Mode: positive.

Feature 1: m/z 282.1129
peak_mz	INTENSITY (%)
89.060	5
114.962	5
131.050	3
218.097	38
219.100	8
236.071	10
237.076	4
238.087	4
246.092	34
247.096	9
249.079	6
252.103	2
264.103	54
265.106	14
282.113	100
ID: Ion formula C17H16NO3+; adduct and structure open. RT 703 s.

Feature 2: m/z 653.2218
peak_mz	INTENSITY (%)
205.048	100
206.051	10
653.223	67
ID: Ion C32H38NaO13+, likely [M+Na]+ of C32H38O13; structure open. RT 702 s.

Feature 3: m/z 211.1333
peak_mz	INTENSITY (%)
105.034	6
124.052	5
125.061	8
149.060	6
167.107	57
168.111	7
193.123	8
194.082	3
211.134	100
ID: Ion formula C12H19O3+; adduct and structure open. RT 704 s.

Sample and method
Species: Cyrtopodium glutiniferum
Instrument: Q Exactive Plus
Preparation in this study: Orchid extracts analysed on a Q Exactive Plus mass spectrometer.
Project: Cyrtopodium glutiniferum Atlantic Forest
